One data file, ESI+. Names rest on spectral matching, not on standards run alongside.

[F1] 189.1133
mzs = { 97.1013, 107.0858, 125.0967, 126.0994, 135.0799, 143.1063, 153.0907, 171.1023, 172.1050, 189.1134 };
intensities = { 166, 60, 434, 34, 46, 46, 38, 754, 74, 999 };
annotation = ["C7H13+ loss of C2H4O4", "C8H11+ loss of CH6O4", "C8H13O+ loss of CH2O2 + H2O", "", "C9H11O+ loss of 3 H2O", "C8H15O2+ loss of CH2O2", "C9H13O2+ loss of 2 H2O", "C9H15O3+ loss of H2O", "", "C9H17O4+ precursor"]
Assignment: Putatively Azelaic acid (C9H16O4, [M+H]+): O=C(O)CCCCCCCC(=O)O. Belongs to Fatty Acyls. Observed at 208 s.

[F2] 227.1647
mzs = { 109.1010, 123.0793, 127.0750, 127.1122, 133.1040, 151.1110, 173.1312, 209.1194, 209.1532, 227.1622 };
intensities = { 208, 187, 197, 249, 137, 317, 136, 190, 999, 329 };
annotation = ["C8H13+ loss of C5H10O3", "", "C7H11O2+ loss of C6H12O", "C8H15O+ loss of C5H8O2", "", "C10H15O+ loss of C3H8O2", "", "", "C13H21O2+ loss of H2O", "C13H23O3+ precursor"]
Assignment: Composition C13H23O3+; not identified further. Confidence 0.99. Observed at 180 s.

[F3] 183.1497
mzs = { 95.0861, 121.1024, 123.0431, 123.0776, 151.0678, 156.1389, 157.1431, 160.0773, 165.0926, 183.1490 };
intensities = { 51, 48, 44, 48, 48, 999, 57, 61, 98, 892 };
annotation = ["C7H11+ loss of C3H8N2O", "", "", "", "", "C9H18NO+ loss of HCN", "", "", "", "C10H19N2O+ precursor"]
Assignment: C10H19N2O+; most likely C10H18N2O as [M+H]+. No structure assigned. Confidence 0.96. Observed at 198 s.

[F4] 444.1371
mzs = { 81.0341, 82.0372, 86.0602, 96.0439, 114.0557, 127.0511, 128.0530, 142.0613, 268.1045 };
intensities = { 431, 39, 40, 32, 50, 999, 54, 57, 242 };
annotation = ["C5H5O+", "", "", "", "C5H8NO2+", "C5H7N2O2+", "", "C5H8N3O2+", "C10H14N5O4+ loss of C6H8O6"]
Assignment: C16H22N5O10+; most likely C16H21N5O10 as [M+H]+. No structure assigned. Confidence 0.96. Observed at 149 s.
Possible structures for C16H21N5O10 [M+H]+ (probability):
Cc1cn(C2CC(N=[N+]=[N-])C(COC3OC(C(=O)O)C(O)C(O)C3O)O2)c(=O)[nH]c1=O 35%
Cc1cn(C2CC(N=[N+]=[N-])C(COC(=O)C(O)C(O)C(O)C(O)C=O)O2)c(=O)[nH]c1=O 9%
something else 56%

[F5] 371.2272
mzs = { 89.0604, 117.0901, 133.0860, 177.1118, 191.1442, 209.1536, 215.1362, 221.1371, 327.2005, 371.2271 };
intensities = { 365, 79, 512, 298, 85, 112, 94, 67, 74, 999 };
annotation = ["C4H9O2+", "C6H13O2+", "C6H13O3+", "C8H17O4+ loss of C8H18O5", "C13H19O+ loss of C3H16O8", "C13H21O2+ loss of C3H14O7", "", "C10H21O5+ loss of C6H14O4", "C14H31O8+ loss of C2H4O", "C16H35O9+ precursor"]
Assignment: Composition C16H35O9+; not identified further. Confidence 0.98. Observed at 171 s.

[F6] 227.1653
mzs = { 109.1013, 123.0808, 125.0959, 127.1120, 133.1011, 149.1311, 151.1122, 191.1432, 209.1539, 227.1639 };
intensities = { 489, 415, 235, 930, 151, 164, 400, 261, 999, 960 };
annotation = ["C8H13+ loss of C5H10O3", "C8H11O+ loss of C5H12O2", "C8H13O+ loss of C5H10O2", "C8H15O+ loss of C5H8O2", "C10H13+ loss of C3H10O3", "", "C10H15O+ loss of C3H8O2", "C13H19O+ loss of 2 H2O", "C13H21O2+ loss of H2O", "C13H23O3+ precursor"]
Assignment: Composition C13H23O3+; not identified further. Confidence 1.00. Observed at 199 s.

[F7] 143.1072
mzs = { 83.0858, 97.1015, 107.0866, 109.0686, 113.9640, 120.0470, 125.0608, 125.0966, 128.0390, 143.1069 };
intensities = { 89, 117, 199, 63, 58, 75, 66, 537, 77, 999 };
annotation = ["C6H11+ loss of C2H4O2", "C7H13+ loss of CH2O2", "C8H11+ loss of 2 H2O", "", "", "", "", "C8H13O+ loss of H2O", "", "C8H15O2+ precursor"]
Assignment: Composition C8H15O2+; not identified further. Confidence 1.00. Observed at 86 s.
Possible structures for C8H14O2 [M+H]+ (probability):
CCCC1CCCC(=O)O1 23%
6,7-dimethyloxepan-2-one, CC1CCCC(=O)OC1C 12%
gamma-Octanolactone, CCCCC1CCC(=O)O1 12%
something else 53%

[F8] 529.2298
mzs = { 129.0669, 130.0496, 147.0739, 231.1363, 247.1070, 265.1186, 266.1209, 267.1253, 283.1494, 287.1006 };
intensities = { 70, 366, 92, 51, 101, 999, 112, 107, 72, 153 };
annotation = ["C5H9N2O2+", "C5H8NO3+", "", "", "C13H15N2O3+", "C13H17N2O4+", "", "", "", "C12H17NO7+•"]
Assignment: Composition C26H33N4O8+; not identified further. Likely class: Carboxylic acids and derivatives. Confidence 0.99. Observed at 141 s.

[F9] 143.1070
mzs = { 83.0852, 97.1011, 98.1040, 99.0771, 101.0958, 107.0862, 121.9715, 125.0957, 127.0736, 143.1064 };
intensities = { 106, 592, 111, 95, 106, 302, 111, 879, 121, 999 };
annotation = ["C6H11+ loss of C2H4O2", "C7H13+ loss of CH2O2", "", "", "C6H13O+ loss of C2H2O", "C8H11+ loss of 2 H2O", "", "C8H13O+ loss of H2O", "", "C8H15O2+ precursor"]
Assignment: Composition C8H15O2+; not identified further. Confidence 1.00. Observed at 179 s.
Possible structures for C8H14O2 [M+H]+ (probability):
CCCC1CCCC(=O)O1 29%
gamma-Octanolactone, CCCCC1CCC(=O)O1 6%
6,7-dimethyloxepan-2-one, CC1CCCC(=O)OC1C 4%
something else 61%

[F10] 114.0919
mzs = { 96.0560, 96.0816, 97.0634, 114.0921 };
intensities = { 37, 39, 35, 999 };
annotation = ["", "C6H10N+ loss of H2O", "", "C6H12NO+ precursor"]
Assignment: C6H12NO+; most likely C6H11NO as [M+H]+. No structure assigned. Confidence 0.92. Observed at 90 s.

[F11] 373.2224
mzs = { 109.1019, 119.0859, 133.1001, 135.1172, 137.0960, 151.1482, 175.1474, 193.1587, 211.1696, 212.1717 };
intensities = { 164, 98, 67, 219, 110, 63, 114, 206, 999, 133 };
annotation = ["C8H13+", "C9H11+", "", "C10H15+", "C9H13O+", "C11H19+", "C13H19+ loss of C6H14O7", "C13H21O+ loss of C6H12O6", "C13H23O2+ loss of C6H10O5", ""]
Assignment: C19H32O7, [M+H]+: CC1=C(CCC(C)OC2OC(CO)C(O)C(O)C2O)C(C)(C)CC(=O)C1 or an isomer (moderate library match). Alternative with the same formula: 3,5,5-Trimethyl-4-[3-(beta-D-glucopyranosyloxy)butyl]-2-cyclohexene-1-one (CC1=CC(=O)CC(C)(C)C1CCC(C)OC1OC(CO)C(O)C(O)C1O). Observed at 208 s.

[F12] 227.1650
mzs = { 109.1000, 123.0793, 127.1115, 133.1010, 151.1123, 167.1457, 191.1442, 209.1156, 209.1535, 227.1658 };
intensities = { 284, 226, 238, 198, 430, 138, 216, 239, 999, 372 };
annotation = ["", "", "C8H15O+ loss of C5H8O2", "C10H13+ loss of C3H10O3", "C10H15O+ loss of C3H8O2", "", "C13H19O+ loss of 2 H2O", "", "C13H21O2+ loss of H2O", "C13H23O3+ precursor"]
Assignment: Composition C13H23O3+; not identified further. Confidence 1.00. Observed at 183 s.

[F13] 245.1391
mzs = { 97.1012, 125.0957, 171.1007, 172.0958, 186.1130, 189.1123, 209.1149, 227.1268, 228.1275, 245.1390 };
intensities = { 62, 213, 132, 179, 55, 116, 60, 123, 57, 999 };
annotation = ["C7H13+ loss of C5H8O5", "C8H13O+ loss of C4H8O4", "C9H15O3+ loss of C3H6O2", "", "", "C9H17O4+ loss of C3H4O", "", "C12H19O4+ loss of H2O", "", "C12H21O5+ precursor"]
Assignment: Composition C12H21O5+; not identified further. Confidence 0.93. Observed at 196 s.

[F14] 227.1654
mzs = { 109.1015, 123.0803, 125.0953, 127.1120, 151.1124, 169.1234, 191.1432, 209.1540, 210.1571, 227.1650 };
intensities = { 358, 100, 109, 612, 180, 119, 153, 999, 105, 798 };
annotation = ["C8H13+ loss of C5H10O3", "C8H11O+ loss of C5H12O2", "C8H13O+ loss of C5H10O2", "C8H15O+ loss of C5H8O2", "C10H15O+ loss of C3H8O2", "C10H17O2+ loss of C3H6O", "C13H19O+ loss of 2 H2O", "C13H21O2+ loss of H2O", "", "C13H23O3+ precursor"]
Assignment: Composition C13H23O3+; not identified further. Confidence 1.00. Observed at 198 s.

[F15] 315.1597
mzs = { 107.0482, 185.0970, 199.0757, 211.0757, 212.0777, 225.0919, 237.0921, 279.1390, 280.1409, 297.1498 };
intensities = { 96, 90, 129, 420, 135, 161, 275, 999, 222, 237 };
annotation = ["C7H7O+", "C13H13O+ loss of C6H10O3", "C13H11O2+ loss of C6H12O2", "C14H11O2+ loss of C5H12O2", "", "C15H13O2+ loss of C4H10O2", "C16H13O2+ loss of C3H10O2", "C19H19O2+ loss of 2 H2O", "", "C19H21O3+ loss of H2O"]
Assignment: Composition C19H23O4+; not identified further. Confidence 1.00. Observed at 184 s.

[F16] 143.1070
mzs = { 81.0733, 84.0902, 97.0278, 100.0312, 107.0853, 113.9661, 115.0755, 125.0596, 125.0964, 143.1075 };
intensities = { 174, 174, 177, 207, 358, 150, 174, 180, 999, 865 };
annotation = ["", "", "", "", "C8H11+ loss of 2 H2O", "", "C6H11O2+ loss of C2H4", "", "C8H13O+ loss of H2O", "C8H15O2+ precursor"]
Assignment: C8H15O2+; most likely C8H14O2 as [M+H]+. No structure assigned. Confidence 0.90. Observed at 128 s.
Possible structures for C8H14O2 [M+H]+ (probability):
CCCC1CCCC(=O)O1 30%
gamma-Octanolactone, CCCCC1CCC(=O)O1 9%
4,4-dimethyloxepan-2-one, CC1(C)CCCOC(=O)C1 5%
something else 56%

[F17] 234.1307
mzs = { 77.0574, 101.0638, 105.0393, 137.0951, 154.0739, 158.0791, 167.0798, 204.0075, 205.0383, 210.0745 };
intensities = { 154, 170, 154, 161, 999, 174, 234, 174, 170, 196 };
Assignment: Unknown. Observed at 63 s.

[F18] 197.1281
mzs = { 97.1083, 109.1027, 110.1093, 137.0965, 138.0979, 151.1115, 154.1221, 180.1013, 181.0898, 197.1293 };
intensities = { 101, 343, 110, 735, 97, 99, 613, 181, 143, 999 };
annotation = ["", "", "", "C9H13O+ loss of CH4N2O", "", "", "C9H16NO+ loss of HNCO", "C10H14NO2+ loss of NH3", "", "C10H17N2O2+ precursor"]
Assignment: Composition C10H17N2O2+; not identified further. Confidence 0.95. Observed at 177 s.

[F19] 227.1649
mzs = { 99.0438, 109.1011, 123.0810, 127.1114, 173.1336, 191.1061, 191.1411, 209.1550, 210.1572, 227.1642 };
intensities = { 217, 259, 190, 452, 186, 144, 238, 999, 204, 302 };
annotation = ["C5H7O2+ loss of C8H16O", "C8H13+ loss of C5H10O3", "C8H11O+ loss of C5H12O2", "C8H15O+ loss of C5H8O2", "C13H17+ loss of 3 H2O", "", "", "C13H21O2+ loss of H2O", "", "C13H23O3+ precursor"]
Assignment: C13H23O3+; most likely C13H22O3 as [M+H]+. No structure assigned. Confidence 0.91. Observed at 182 s.

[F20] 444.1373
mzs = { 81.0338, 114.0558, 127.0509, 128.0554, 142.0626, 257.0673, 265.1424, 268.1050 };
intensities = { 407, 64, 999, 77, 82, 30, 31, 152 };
annotation = ["C5H5O+", "C5H8NO2+", "C5H7N2O2+", "", "", "", "", "C10H14N5O4+ loss of C6H8O6"]
Assignment: C16H22N5O10+; most likely C16H21N5O10 as [M+H]+. No structure assigned. Confidence 0.96. Observed at 145 s.
Possible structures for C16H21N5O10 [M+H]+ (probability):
Cc1cn(C2CC(N=[N+]=[N-])C(COC3OC(C(=O)O)C(O)C(O)C3O)O2)c(=O)[nH]c1=O 35%
Cc1cn(C2CC(N=[N+]=[N-])C(COC(=O)C(O)C(O)C(O)C(O)C=O)O2)c(=O)[nH]c1=O 9%
something else 56%

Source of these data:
Listed for the study as a whole: Homo sapiens, environmental samples
Mass spectrometer: maXis
Study design: Untargeted MS/MS of swabs from human skin (hand) and from surfaces in their homes (walls and floors of living room, bedroom, kitchen, bathroom) in Amazon cities. The design allows comparing body skin with house surfaces and surfaces between rooms and cities.
Preparation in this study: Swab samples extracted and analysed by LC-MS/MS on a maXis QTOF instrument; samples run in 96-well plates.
Sample metadata: material: house floor surface
Dataset: Amazon skin and environmental samples
Repository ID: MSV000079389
